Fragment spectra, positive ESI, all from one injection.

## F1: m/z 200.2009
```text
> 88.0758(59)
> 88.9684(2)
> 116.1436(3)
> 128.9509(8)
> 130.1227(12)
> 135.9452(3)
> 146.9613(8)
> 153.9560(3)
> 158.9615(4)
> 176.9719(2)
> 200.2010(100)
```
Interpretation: C12H26NO+; most likely C12H25NO as [M+H]+. No structure assigned. (p = 0.98). It comes off at 577 s.
Assigned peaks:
- 88.0758 = C4H10NO+
- 116.1436 = C7H18N+
- 130.1227 = C7H16NO+
- 200.2010 = C12H26NO+ (precursor)

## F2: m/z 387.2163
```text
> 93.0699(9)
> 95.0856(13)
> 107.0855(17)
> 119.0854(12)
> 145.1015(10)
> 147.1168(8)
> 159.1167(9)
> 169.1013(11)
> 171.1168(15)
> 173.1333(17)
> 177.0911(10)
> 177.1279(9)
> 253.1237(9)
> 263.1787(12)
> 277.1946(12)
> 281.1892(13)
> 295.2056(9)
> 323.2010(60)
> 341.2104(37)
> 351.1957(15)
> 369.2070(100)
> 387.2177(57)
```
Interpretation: Ion formula C23H31O5+; adduct and structure open. (p = 0.99). It comes off at 578 s.
Assigned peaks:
- 93.0699 = C7H9+
- 95.0856 = C7H11+
- 107.0855 = C8H11+
- 119.0854 = C9H11+
- 145.1015 = C11H13+
- 147.1168 = C11H15+
- 159.1167 = C12H15+
- 169.1013 = C13H13+
- 171.1168 = C13H15+
- 173.1333 = C13H17+
- 177.0911 = C11H13O2+
- 177.1279 = C12H17O+
- 263.1787 = C20H23+
- 277.1946 = C21H25+
- 281.1892 = C20H25O+
- 295.2056 = C21H27O+
- 323.2010 = C22H27O2+
- 341.2104 = C22H29O3+
- 351.1957 = C23H27O3+
- 369.2070 = C23H29O4+
- 387.2177 = C23H31O5+ (precursor)

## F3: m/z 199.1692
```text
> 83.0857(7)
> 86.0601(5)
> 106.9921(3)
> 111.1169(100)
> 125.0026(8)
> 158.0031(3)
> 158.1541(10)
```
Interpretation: Ion formula C12H23O2+; adduct and structure open. (p = 0.97). It comes off at 580 s.
Assigned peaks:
- 83.0857 = C6H11+
- 111.1169 = C8H15+

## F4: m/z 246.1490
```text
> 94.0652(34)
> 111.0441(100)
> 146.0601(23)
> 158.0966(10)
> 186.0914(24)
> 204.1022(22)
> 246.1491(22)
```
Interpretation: C15H20NO2+; most likely C15H19NO2 as [M+H]+. No structure assigned. (p = 0.82). It comes off at 581 s.
Assigned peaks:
- 94.0652 = C6H8N+
- 111.0441 = C6H7O2+
- 146.0601 = C9H8NO+
- 158.0966 = C11H12N+
- 186.0914 = C12H12NO+
- 204.1022 = C12H14NO2+
- 246.1491 = C15H20NO2+ (precursor)

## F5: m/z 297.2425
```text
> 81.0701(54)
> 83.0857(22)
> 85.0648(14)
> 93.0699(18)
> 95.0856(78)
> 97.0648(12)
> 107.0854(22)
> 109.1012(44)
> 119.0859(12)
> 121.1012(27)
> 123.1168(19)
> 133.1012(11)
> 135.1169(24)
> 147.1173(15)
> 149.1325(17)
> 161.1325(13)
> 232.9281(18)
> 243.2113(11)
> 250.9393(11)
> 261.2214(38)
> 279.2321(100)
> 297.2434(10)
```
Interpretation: Ion formula C18H33O3+; adduct and structure open. (p = 1.00). It comes off at 583 s.
Assigned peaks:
- 81.0701 = C6H9+
- 83.0857 = C6H11+
- 85.0648 = C5H9O+
- 93.0699 = C7H9+
- 95.0856 = C7H11+
- 97.0648 = C6H9O+
- 107.0854 = C8H11+
- 109.1012 = C8H13+
- 119.0859 = C9H11+
- 121.1012 = C9H13+
- 123.1168 = C9H15+
- 133.1012 = C10H13+
- 135.1169 = C10H15+
- 147.1173 = C11H15+
- 149.1325 = C11H17+
- 161.1325 = C12H17+
- 243.2113 = C18H27+
- 261.2214 = C18H29O+
- 279.2321 = C18H31O2+
- 297.2434 = C18H33O3+ (precursor)

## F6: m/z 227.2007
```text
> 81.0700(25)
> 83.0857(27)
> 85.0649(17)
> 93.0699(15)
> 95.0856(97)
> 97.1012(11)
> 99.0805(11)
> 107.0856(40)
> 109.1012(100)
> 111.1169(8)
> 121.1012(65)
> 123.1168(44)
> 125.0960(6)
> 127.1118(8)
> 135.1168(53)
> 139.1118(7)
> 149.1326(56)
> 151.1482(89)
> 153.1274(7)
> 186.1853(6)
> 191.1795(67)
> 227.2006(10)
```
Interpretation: Ion formula C14H27O2+; adduct and structure open. (p = 1.00). It comes off at 583 s.
Assigned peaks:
- 81.0700 = C6H9+
- 83.0857 = C6H11+
- 85.0649 = C5H9O+
- 93.0699 = C7H9+
- 95.0856 = C7H11+
- 97.1012 = C7H13+
- 99.0805 = C6H11O+
- 107.0856 = C8H11+
- 109.1012 = C8H13+
- 111.1169 = C8H15+
- 121.1012 = C9H13+
- 123.1168 = C9H15+
- 125.0960 = C8H13O+
- 127.1118 = C8H15O+
- 139.1118 = C9H15O+
- 149.1326 = C11H17+
- 151.1482 = C11H19+
- 153.1274 = C10H17O+
- 191.1795 = C14H23+
- 227.2006 = C14H27O2+ (precursor)

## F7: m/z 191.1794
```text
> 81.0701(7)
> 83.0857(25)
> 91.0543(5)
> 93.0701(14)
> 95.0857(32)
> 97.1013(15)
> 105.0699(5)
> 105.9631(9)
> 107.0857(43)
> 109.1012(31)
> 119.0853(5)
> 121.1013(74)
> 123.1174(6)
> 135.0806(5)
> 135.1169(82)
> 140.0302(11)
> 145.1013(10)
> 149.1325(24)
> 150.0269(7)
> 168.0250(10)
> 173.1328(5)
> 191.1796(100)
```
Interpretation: Ion formula C14H23+; adduct and structure open. (p = 1.00). It comes off at 585 s.
Assigned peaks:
- 81.0701 = C6H9+
- 83.0857 = C6H11+
- 91.0543 = C7H7+
- 93.0701 = C7H9+
- 95.0857 = C7H11+
- 97.1013 = C7H13+
- 105.0699 = C8H9+
- 107.0857 = C8H11+
- 109.1012 = C8H13+
- 119.0853 = C9H11+
- 121.1013 = C9H13+
- 123.1174 = C9H15+
- 135.1169 = C10H15+
- 149.1325 = C11H17+
- 191.1796 = C14H23+ (precursor)

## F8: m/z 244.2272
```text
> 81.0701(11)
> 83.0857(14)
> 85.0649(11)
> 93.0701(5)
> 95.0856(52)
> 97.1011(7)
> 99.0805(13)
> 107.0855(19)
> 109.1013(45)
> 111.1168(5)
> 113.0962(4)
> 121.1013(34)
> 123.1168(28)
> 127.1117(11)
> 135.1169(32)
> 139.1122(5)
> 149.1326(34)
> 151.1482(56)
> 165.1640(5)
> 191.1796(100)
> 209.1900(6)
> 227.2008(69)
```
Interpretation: Ion formula C14H30NO2+; adduct and structure open. (p = 1.00). It comes off at 585 s.
Assigned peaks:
- 81.0701 = C6H9+
- 83.0857 = C6H11+
- 85.0649 = C5H9O+
- 93.0701 = C7H9+
- 95.0856 = C7H11+
- 97.1011 = C7H13+
- 99.0805 = C6H11O+
- 107.0855 = C8H11+
- 109.1013 = C8H13+
- 111.1168 = C8H15+
- 113.0962 = C7H13O+
- 121.1013 = C9H13+
- 123.1168 = C9H15+
- 127.1117 = C8H15O+
- 149.1326 = C11H17+
- 151.1482 = C11H19+
- 165.1640 = C12H21+
- 191.1796 = C14H23+
- 209.1900 = C14H25O+
- 227.2008 = C14H27O2+

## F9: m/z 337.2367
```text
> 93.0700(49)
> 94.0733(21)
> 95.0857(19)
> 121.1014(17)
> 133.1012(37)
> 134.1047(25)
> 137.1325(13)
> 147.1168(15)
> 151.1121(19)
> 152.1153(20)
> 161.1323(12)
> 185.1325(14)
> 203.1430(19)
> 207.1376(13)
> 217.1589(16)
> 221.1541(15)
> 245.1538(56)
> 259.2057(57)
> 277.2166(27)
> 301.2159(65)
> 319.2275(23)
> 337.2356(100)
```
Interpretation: Ion formula C20H33O4+; adduct and structure open. (p = 0.99). It comes off at 588 s.
Assigned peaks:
- 93.0700 = C7H9+
- 95.0857 = C7H11+
- 121.1014 = C9H13+
- 133.1012 = C10H13+
- 137.1325 = C10H17+
- 147.1168 = C11H15+
- 151.1121 = C10H15O+
- 161.1323 = C12H17+
- 185.1325 = C14H17+
- 203.1430 = C14H19O+
- 207.1376 = C13H19O2+
- 217.1589 = C15H21O+
- 221.1541 = C14H21O2+
- 259.2057 = C18H27O+
- 277.2166 = C18H29O2+
- 301.2159 = C20H29O2+
- 319.2275 = C20H31O3+
- 337.2356 = C20H33O4+ (precursor)

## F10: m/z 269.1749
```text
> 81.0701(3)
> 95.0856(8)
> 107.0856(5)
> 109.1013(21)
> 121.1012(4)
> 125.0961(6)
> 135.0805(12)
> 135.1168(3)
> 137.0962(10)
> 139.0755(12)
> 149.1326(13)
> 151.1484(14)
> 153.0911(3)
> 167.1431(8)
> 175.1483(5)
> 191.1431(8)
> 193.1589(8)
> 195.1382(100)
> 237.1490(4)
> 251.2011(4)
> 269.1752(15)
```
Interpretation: C15H25O4+; most likely C15H24O4 as [M+H]+. No structure assigned. (p = 0.91). It comes off at 589 s.
Assigned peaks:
- 95.0856 = C7H11+
- 107.0856 = C8H11+
- 109.1013 = C8H13+
- 125.0961 = C8H13O+
- 135.0805 = C9H11O+
- 137.0962 = C9H13O+
- 139.0755 = C8H11O2+
- 149.1326 = C11H17+
- 151.1484 = C11H19+
- 167.1431 = C11H19O+
- 175.1483 = C13H19+
- 191.1431 = C13H19O+
- 193.1589 = C13H21O+
- 195.1382 = C12H19O2+
- 237.1490 = C14H21O3+
- 269.1752 = C15H25O4+ (precursor)

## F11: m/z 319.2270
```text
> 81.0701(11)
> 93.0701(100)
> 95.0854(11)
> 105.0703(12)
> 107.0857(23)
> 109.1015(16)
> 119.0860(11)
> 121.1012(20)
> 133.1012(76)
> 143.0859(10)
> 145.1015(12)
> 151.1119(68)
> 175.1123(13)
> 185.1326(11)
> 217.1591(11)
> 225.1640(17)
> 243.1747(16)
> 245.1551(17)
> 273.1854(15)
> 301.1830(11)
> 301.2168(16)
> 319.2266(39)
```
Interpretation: Ion formula C20H31O3+; adduct and structure open. (p = 1.00). It comes off at 589 s.
Assigned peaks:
- 81.0701 = C6H9+
- 93.0701 = C7H9+
- 95.0854 = C7H11+
- 105.0703 = C8H9+
- 107.0857 = C8H11+
- 109.1015 = C8H13+
- 119.0860 = C9H11+
- 121.1012 = C9H13+
- 133.1012 = C10H13+
- 143.0859 = C11H11+
- 145.1015 = C11H13+
- 151.1119 = C10H15O+
- 175.1123 = C12H15O+
- 185.1326 = C14H17+
- 217.1591 = C15H21O+
- 225.1640 = C17H21+
- 243.1747 = C17H23O+
- 273.1854 = C18H25O2+
- 301.2168 = C20H29O2+
- 319.2266 = C20H31O3+ (precursor)

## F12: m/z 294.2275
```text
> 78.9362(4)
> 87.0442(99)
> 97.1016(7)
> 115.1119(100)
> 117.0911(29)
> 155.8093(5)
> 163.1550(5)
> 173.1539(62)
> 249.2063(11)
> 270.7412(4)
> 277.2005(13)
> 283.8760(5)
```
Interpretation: C14H32NO5+; most likely C14H28O5 as [M+NH4]+. No structure assigned. (p = 0.98). It comes off at 590 s.
Candidates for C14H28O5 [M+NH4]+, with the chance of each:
- 9% 2-[2-(2-butoxypropoxy)propoxy]propyl formate, CCCCOC(C)COC(C)COC(C)COC=O
- 7% CCCCOCC(C)OCC(C)OCC(C)OC=O (in silico)
- 3% CCCCOCCCOCCCOCCCOC=O (in silico)
- 3% 2-[2-(2-butan-2-yloxypropoxy)propoxy]propyl formate, CCC(C)OC(C)COC(C)COC(C)COC=O
- 78% other
Assigned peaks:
- 87.0442 = C4H7O2+
- 97.1016 = C7H13+
- 115.1119 = C7H15O+
- 117.0911 = C6H13O2+
- 173.1539 = C10H21O2+
- 249.2063 = C13H29O4+
- 277.2005 = C14H29O5+

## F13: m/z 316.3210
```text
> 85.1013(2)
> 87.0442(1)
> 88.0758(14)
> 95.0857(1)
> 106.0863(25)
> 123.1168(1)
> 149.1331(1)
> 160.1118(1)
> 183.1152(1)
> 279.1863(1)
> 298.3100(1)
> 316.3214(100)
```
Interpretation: Ion formula C19H42NO2+; adduct and structure open. (p = 1.00). It comes off at 595 s.
Assigned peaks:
- 85.1013 = C6H13+
- 87.0442 = C4H7O2+
- 298.3100 = C19H40NO+
- 316.3214 = C19H42NO2+ (precursor)

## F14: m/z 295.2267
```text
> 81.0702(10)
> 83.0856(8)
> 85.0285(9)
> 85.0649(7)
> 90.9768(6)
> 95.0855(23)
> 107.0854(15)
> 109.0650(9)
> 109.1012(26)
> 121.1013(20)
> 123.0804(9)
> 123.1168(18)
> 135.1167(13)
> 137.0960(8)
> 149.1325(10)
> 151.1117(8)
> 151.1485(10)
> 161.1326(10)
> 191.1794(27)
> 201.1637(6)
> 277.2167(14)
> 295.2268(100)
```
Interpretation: Ion formula C18H31O3+; adduct and structure open. (p = 1.00). It comes off at 601 s.
Assigned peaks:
- 81.0702 = C6H9+
- 83.0856 = C6H11+
- 85.0285 = C4H5O2+
- 85.0649 = C5H9O+
- 95.0855 = C7H11+
- 107.0854 = C8H11+
- 109.0650 = C7H9O+
- 109.1012 = C8H13+
- 121.1013 = C9H13+
- 123.0804 = C8H11O+
- 123.1168 = C9H15+
- 135.1167 = C10H15+
- 137.0960 = C9H13O+
- 149.1325 = C11H17+
- 151.1117 = C10H15O+
- 151.1485 = C11H19+
- 161.1326 = C12H17+
- 191.1794 = C14H23+
- 201.1637 = C15H21+
- 277.2167 = C18H29O2+
- 295.2268 = C18H31O3+ (precursor)

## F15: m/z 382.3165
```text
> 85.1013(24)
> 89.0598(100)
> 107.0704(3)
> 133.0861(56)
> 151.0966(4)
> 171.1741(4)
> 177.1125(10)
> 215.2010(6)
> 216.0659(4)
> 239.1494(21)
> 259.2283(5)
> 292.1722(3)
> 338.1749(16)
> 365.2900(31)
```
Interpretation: C19H44NO6+; most likely C19H40O6 as [M+NH4]+. No structure assigned. (p = 0.99). It comes off at 602 s.
Candidates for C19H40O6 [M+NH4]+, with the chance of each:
- 30% 3,6,9,12,15-Pentaoxatetracosan-1-ol, CCCCCCCCCOCCOCCOCCOCCOCCO
- 5% CC(C)CCCCCCOCCOCCOCCOCCOCCO
- 3% CCCCCC(C)CCOCCOCCOCCOCCOCCO
- 62% other
Assigned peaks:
- 85.1013 = C6H13+
- 89.0598 = C4H9O2+
- 133.0861 = C6H13O3+
- 151.0966 = C6H15O4+
- 171.1741 = C11H23O+
- 177.1125 = C8H17O4+
- 239.1494 = C10H23O6+
- 365.2900 = C19H41O6+

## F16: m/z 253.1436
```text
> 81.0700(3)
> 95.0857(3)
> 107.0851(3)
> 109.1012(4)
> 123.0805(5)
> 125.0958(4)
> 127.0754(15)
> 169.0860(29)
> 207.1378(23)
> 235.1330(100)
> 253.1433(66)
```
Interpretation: C14H21O4+; most likely C14H20O4 as [M+H]+. No structure assigned. (p = 0.94). It comes off at 609 s.
Assigned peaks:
- 109.1012 = C8H13+
- 123.0805 = C8H11O+
- 127.0754 = C7H11O2+
- 169.0860 = C9H13O3+
- 207.1378 = C13H19O2+
- 235.1330 = C14H19O3+
- 253.1433 = C14H21O4+ (precursor)

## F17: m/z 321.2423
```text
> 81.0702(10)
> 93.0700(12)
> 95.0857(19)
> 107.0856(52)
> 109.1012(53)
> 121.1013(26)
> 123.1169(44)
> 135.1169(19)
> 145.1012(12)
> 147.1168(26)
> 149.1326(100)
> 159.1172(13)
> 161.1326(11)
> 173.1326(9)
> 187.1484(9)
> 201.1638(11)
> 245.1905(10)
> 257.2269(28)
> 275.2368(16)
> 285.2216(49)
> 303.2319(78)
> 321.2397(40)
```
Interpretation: Ion formula C20H33O3+; adduct and structure open. (p = 1.00). It comes off at 615 s.
Assigned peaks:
- 81.0702 = C6H9+
- 93.0700 = C7H9+
- 95.0857 = C7H11+
- 107.0856 = C8H11+
- 109.1012 = C8H13+
- 121.1013 = C9H13+
- 123.1169 = C9H15+
- 135.1169 = C10H15+
- 145.1012 = C11H13+
- 147.1168 = C11H15+
- 149.1326 = C11H17+
- 159.1172 = C12H15+
- 161.1326 = C12H17+
- 173.1326 = C13H17+
- 187.1484 = C14H19+
- 201.1638 = C15H21+
- 245.1905 = C17H25O+
- 257.2269 = C19H29+
- 275.2368 = C19H31O+
- 285.2216 = C20H29O+
- 303.2319 = C20H31O2+
- 321.2397 = C20H33O3+ (precursor)

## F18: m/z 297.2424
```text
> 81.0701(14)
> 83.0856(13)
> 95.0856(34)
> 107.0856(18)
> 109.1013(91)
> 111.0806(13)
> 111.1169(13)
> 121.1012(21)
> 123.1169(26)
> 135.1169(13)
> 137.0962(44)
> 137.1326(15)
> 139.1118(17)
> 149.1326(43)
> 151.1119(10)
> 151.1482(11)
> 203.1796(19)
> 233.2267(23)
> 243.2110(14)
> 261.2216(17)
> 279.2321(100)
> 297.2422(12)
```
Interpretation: C18H33O3+; most likely C18H32O3 as [M+H]+. No structure assigned. (p = 0.76). It comes off at 616 s.
Assigned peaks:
- 81.0701 = C6H9+
- 83.0856 = C6H11+
- 95.0856 = C7H11+
- 107.0856 = C8H11+
- 109.1013 = C8H13+
- 111.0806 = C7H11O+
- 111.1169 = C8H15+
- 121.1012 = C9H13+
- 123.1169 = C9H15+
- 135.1169 = C10H15+
- 137.0962 = C9H13O+
- 137.1326 = C10H17+
- 139.1118 = C9H15O+
- 149.1326 = C11H17+
- 151.1119 = C10H15O+
- 151.1482 = C11H19+
- 203.1796 = C15H23+
- 233.2267 = C17H29+
- 243.2110 = C18H27+
- 261.2216 = C18H29O+
- 279.2321 = C18H31O2+
- 297.2422 = C18H33O3+ (precursor)

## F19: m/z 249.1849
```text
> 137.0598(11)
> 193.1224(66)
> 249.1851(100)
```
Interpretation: Ion formula C16H25O2+; adduct and structure open. (p = 1.00). It comes off at 619 s.
Assigned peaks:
- 137.0598 = C8H9O2+
- 193.1224 = C12H17O2+
- 249.1851 = C16H25O2+ (precursor)

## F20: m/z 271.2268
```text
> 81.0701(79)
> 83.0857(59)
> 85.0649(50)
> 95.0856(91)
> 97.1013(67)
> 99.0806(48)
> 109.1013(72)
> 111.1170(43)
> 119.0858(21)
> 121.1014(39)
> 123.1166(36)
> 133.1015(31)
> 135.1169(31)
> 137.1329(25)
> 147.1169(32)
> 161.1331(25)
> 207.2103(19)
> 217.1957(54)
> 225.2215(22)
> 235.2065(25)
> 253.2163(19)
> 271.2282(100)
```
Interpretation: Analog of 12-Hydroxy lauric acid (O=C(O)CCCCCCCCCCCO); mass difference +54.0470, +C4H6. Likely C16H30O3, observed as [M+H]+. Treat the relationship as a lead only. It comes off at 620 s.
Assigned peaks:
- 81.0701 = C6H9+
- 83.0857 = C6H11+
- 85.0649 = C5H9O+
- 95.0856 = C7H11+
- 97.1013 = C7H13+
- 99.0806 = C6H11O+
- 109.1013 = C8H13+
- 111.1170 = C8H15+
- 121.1014 = C9H13+
- 123.1166 = C9H15+
- 133.1015 = C10H13+
- 135.1169 = C10H15+
- 137.1329 = C10H17+
- 147.1169 = C11H15+
- 217.1957 = C16H25+
- 235.2065 = C16H27O+
- 253.2163 = C16H29O2+
- 271.2282 = C16H31O3+ (precursor)

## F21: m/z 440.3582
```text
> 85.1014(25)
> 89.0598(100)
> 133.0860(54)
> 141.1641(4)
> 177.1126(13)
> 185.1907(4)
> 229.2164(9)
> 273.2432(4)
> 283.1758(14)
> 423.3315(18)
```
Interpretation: C22H50NO7+; most likely C22H46O7 as [M+NH4]+. No structure assigned. Class: Organooxygen compounds. (p = 0.99). It comes off at 621 s.
Candidates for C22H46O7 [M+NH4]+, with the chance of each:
- 45% CCCCCCCCCCOCCOCCOCCOCCOCCOCCO
- 6% CC(C)CCCCCCCOCCOCCOCCOCCOCCOCCO
- 49% other
Assigned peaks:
- 85.1014 = C6H13+
- 89.0598 = C4H9O2+
- 133.0860 = C6H13O3+
- 177.1126 = C8H17O4+
- 185.1907 = C12H25O+
- 229.2164 = C14H29O2+
- 283.1758 = C12H27O7+
- 423.3315 = C22H47O7+

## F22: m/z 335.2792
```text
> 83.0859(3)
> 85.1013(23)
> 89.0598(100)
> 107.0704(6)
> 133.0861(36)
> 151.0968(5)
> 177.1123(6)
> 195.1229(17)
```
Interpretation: Ion formula C18H39O5+; adduct and structure open. Class: Organooxygen compounds. (p = 1.00). It comes off at 623 s.
Assigned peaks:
- 85.1013 = C6H13+
- 107.0704 = C4H11O3+
- 151.0968 = C6H15O4+
- 195.1229 = C8H19O5+

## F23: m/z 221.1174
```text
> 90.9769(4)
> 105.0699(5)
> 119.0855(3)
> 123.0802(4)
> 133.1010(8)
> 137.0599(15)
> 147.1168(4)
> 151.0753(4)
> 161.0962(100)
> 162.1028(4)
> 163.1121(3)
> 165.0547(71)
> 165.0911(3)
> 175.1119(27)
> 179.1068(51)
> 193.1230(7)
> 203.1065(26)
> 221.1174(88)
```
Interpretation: Ion formula C13H17O3+; adduct and structure open. (p = 1.00). It comes off at 623 s.
Assigned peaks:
- 105.0699 = C8H9+
- 123.0802 = C8H11O+
- 133.1010 = C10H13+
- 137.0599 = C8H9O2+
- 161.0962 = C11H13O+
- 165.0547 = C9H9O3+
- 175.1119 = C12H15O+
- 179.1068 = C11H15O2+
- 193.1230 = C12H17O2+
- 203.1065 = C13H15O2+
- 221.1174 = C13H17O3+ (precursor)

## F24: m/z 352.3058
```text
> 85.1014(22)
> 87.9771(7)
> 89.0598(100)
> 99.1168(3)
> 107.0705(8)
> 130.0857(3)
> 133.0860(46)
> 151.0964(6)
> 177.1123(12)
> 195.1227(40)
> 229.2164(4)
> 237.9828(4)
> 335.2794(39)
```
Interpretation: C18H42NO5+; most likely C18H38O5 as [M+NH4]+. No structure assigned. Class: Organooxygen compounds. (p = 0.98). It comes off at 624 s.
Candidates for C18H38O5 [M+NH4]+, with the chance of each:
- 37% 2-[2-[2-(2-decoxyethoxy)ethoxy]ethoxy]ethanol, CCCCCCCCCCOCCOCCOCCOCCO
- 5% 2-[2-[2-[2-(8-methylnonoxy)ethoxy]ethoxy]ethoxy]ethanol, CC(C)CCCCCCCOCCOCCOCCOCCO
- 58% other
Assigned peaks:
- 85.1014 = C6H13+
- 107.0705 = C4H11O3+
- 151.0964 = C6H15O4+
- 195.1227 = C8H19O5+
- 335.2794 = C18H39O5+

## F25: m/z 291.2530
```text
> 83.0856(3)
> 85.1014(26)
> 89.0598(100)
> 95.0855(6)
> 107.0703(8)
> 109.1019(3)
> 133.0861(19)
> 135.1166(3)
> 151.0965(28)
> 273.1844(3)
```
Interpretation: Ion formula C16H35O4+; adduct and structure open. (p = 1.00). It comes off at 624 s.
Assigned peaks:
- 85.1014 = C6H13+
- 95.0855 = C7H11+
- 107.0703 = C4H11O3+
- 151.0965 = C6H15O4+

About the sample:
Source given for the study: environmental samples
Mass spectrometer: Q Exactive
Extract: solid phase extraction (PPL), methanol
Method: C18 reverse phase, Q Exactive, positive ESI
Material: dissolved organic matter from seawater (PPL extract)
Project: Lab ETNP 2017 and 2018
